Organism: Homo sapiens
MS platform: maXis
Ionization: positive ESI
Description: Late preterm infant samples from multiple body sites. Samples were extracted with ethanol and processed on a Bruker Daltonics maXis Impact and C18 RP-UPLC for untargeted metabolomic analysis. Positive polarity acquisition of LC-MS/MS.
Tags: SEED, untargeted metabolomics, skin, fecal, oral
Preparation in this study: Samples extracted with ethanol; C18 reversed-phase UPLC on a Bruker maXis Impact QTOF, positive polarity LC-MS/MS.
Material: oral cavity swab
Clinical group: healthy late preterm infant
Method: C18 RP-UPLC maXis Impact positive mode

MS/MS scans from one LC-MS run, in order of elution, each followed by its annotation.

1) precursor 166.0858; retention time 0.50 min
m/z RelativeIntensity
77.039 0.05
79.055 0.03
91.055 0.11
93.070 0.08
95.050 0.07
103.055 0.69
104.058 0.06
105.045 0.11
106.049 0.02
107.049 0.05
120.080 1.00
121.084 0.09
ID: Putatively Phenylalanine (C9H11NO2, [M+H]+): NC(Cc1ccccc1)C(=O)O

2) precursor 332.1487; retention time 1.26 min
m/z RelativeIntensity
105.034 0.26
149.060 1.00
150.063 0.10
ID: Diethylene glycol dibenzoate, O=C(OCCOCCOC(=O)c1ccccc1)c1ccccc1; C18H18O5, [M+NH4]+. No standard was run. Class: Benzene and substituted derivatives. Confidence 0.97.
Structure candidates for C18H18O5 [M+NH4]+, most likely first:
  Diethylene glycol dibenzoate, O=C(OCCOCCOC(=O)c1ccccc1)c1ccccc1 (0.97)
  something else (0.03)

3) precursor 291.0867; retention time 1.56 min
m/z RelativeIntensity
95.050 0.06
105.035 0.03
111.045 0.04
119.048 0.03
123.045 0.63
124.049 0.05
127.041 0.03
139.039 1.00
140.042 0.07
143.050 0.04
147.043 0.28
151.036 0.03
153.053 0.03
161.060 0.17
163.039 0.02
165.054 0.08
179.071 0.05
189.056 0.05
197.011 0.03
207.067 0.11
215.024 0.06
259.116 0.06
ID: [M+H]+, C15H14O6, Oc1cc(O)c2c(c1)OC(c1ccc(O)c(O)c1)C(O)C2, epicatechin [level 2] The isomer 3`,4,4`,5,7-Pentahydroxyflavan (Oc1cc(O)c2c(c1)OC(c1ccc(O)c(O)c1)CC2O) fits about as well.

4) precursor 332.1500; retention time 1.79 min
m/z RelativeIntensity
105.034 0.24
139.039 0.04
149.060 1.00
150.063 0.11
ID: Diethylene glycol dibenzoate, O=C(OCCOCCOC(=O)c1ccccc1)c1ccccc1; C18H18O5, [M+NH4]+. No standard was run. Confidence 0.97.
Structure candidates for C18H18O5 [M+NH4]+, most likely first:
  Diethylene glycol dibenzoate, O=C(OCCOCCOC(=O)c1ccccc1)c1ccccc1 (0.97)
  something else (0.03)

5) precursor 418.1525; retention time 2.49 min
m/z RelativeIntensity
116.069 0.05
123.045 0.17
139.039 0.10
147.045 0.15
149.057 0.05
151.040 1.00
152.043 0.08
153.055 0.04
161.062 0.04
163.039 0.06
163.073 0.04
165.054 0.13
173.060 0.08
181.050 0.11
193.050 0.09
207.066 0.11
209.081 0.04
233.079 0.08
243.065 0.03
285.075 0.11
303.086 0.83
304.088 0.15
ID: Ion formula C21H24NO8+; adduct and structure open. Class: Flavonoids. Confidence 0.99.

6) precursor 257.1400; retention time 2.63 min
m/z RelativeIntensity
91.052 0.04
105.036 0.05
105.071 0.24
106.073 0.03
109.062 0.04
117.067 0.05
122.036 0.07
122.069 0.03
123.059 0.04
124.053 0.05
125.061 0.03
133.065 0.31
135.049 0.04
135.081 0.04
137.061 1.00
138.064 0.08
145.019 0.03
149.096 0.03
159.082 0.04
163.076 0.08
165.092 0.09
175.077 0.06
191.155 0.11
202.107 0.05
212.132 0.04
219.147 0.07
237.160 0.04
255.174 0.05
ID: Peaks explained: 165.092 C10H13O2+, 137.061 C8H9O2+, 133.065 C9H9O+, 105.071 C8H9+. C13H21O5+; most likely C13H20O5 as [M+H]+. No structure assigned. Class: Phenol ethers. Confidence 0.92.
Structure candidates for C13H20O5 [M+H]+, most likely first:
  2-[4-(3-Hydroxypropyl)-2-methoxyphenoxy]-1,3-propanediol, COc1cc(CCCO)ccc1OC(CO)CO (0.22)
  something else (0.78)

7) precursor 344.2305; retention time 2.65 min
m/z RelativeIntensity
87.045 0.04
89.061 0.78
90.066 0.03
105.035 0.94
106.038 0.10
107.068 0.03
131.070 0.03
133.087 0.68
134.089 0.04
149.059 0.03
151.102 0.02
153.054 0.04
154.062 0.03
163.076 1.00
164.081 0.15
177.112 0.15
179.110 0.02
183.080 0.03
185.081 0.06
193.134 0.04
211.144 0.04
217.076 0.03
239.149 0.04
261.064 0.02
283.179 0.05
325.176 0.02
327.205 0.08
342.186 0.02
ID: heptaethylene glycol, OCCOCCOCCOCCOCCOCCOCCO; C14H30O8, [M+NH4]+. No standard was run. Confidence 0.95.
Structure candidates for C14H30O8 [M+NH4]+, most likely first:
  heptaethylene glycol, OCCOCCOCCOCCOCCOCCOCCO (0.95)
  something else (0.05)

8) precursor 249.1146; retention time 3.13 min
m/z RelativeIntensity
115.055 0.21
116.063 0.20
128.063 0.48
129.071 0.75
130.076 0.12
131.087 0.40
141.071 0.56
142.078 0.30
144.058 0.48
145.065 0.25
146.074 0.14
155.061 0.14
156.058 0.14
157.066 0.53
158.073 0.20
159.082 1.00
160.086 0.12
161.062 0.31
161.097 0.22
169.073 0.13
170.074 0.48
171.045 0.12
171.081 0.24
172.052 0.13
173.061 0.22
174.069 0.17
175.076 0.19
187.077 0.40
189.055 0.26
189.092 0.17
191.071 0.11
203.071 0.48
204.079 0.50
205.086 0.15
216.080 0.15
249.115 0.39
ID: Fragment formulas: 159.082 C11H11O+, 157.066 C11H9O+, 141.071 C11H9+, 129.071 C10H9+. Ion formula C14H17O4+; adduct and structure open. Confidence 1.00.

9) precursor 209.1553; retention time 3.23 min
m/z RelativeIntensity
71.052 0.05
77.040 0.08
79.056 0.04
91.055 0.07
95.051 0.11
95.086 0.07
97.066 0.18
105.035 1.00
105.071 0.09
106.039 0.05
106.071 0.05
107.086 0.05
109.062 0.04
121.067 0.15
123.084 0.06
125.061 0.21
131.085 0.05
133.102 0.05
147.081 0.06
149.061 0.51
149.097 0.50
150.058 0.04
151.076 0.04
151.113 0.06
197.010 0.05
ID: Ion formula C13H21O2+; adduct and structure open. Confidence 1.00.

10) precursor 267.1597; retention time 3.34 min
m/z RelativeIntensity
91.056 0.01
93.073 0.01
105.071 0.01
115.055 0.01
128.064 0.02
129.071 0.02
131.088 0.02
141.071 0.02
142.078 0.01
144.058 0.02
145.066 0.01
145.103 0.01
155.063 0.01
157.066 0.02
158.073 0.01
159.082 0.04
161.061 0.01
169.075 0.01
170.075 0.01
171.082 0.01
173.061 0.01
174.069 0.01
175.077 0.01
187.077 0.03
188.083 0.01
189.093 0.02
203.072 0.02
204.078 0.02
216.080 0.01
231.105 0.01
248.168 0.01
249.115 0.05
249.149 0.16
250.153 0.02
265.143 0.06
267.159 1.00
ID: Ion formula C15H23O4+; adduct and structure open. Confidence 0.95.

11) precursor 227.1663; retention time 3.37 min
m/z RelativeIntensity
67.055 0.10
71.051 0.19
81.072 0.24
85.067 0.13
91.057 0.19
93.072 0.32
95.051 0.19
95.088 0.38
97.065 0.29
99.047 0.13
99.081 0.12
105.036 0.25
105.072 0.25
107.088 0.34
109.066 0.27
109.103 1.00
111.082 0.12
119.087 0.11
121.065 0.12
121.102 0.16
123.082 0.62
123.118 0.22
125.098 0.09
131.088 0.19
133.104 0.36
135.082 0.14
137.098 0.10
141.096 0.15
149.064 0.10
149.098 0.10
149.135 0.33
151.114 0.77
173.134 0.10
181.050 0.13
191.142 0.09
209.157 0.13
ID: C13H23O3+; most likely C13H22O3 as [M+H]+. No structure assigned. Confidence 0.79.

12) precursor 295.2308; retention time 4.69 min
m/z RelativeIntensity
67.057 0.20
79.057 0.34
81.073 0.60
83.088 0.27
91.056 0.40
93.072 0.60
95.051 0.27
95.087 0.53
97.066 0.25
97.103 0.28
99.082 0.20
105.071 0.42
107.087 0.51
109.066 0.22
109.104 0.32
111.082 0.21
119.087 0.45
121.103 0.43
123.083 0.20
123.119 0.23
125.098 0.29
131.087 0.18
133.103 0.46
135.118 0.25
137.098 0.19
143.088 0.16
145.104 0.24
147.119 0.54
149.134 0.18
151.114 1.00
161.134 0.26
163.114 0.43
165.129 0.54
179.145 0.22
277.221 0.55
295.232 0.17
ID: Assigned ions: 165.129 C11H17O+, 151.114 C10H15O+, 147.119 C11H15+, 133.103 C10H13+, 107.087 C8H11+, 95.087 C7H11+. Ion formula C18H31O3+; adduct and structure open. Confidence 1.00.

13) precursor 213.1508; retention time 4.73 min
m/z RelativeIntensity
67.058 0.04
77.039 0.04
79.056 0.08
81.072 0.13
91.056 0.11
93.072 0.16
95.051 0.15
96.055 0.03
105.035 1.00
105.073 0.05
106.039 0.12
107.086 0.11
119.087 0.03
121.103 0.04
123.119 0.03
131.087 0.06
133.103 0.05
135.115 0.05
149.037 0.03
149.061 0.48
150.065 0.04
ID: Fragments: 105.035 C7H5O+, 93.072 C7H9+, 91.056 C7H7+, 81.072 C6H9+. Ion formula C12H21O3+; adduct and structure open. Confidence 0.99.

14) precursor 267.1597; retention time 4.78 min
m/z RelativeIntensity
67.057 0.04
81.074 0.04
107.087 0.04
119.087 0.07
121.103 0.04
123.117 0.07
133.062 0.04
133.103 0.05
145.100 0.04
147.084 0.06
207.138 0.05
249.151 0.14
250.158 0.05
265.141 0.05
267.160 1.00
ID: Ion formula C15H23O4+; adduct and structure open. Confidence 0.94.

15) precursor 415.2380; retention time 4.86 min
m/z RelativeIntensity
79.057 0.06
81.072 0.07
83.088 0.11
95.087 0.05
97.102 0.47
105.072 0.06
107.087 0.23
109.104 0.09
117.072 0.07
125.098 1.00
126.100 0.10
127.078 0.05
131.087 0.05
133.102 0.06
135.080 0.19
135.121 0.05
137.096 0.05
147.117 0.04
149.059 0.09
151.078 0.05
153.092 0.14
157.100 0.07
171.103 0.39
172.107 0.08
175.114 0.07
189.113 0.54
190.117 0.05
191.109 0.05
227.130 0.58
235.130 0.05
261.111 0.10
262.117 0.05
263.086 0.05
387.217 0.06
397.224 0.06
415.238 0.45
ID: Assigned ions: 227.130 C12H19O4+, 189.113 C9H17O4+, 171.103 C9H15O3+, 125.098 C8H13O+, 107.087 C8H11+, 97.102 C7H13+. Ion formula C21H35O8+; adduct and structure open. Confidence 0.94.

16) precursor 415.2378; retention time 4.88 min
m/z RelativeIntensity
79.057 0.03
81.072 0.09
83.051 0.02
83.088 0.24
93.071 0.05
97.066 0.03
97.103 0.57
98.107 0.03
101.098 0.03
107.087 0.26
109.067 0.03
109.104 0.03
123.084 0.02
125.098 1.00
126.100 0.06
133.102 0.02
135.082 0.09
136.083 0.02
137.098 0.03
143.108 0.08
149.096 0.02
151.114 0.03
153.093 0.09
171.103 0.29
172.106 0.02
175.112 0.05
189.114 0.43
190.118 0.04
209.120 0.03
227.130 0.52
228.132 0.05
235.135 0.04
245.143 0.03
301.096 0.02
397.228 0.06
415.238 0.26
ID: Ion formula C21H35O8+; adduct and structure open. Confidence 0.94.

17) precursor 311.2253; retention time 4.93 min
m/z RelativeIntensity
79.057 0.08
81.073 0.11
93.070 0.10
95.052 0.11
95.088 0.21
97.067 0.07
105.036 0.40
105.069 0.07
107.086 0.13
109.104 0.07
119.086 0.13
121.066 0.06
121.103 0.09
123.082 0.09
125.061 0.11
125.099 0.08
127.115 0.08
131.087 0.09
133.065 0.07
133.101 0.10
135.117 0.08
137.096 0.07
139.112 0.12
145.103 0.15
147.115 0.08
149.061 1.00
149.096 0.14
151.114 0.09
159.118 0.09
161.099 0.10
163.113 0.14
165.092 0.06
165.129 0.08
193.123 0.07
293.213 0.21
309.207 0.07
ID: Ion formula C18H31O4+; adduct and structure open. Confidence 0.99.

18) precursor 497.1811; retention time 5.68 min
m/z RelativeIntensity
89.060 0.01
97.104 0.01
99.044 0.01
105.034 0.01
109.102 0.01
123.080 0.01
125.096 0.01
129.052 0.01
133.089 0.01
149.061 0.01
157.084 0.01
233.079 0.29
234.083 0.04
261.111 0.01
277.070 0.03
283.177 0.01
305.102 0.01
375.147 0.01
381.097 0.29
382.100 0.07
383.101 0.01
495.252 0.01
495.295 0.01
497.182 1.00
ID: Fragment formulas: 381.097 C19H18NaO7+, 89.060 C4H9O2+. C25H30NaO9+; most likely C25H30O9 as [M+Na]+. No structure assigned. Confidence 0.91.
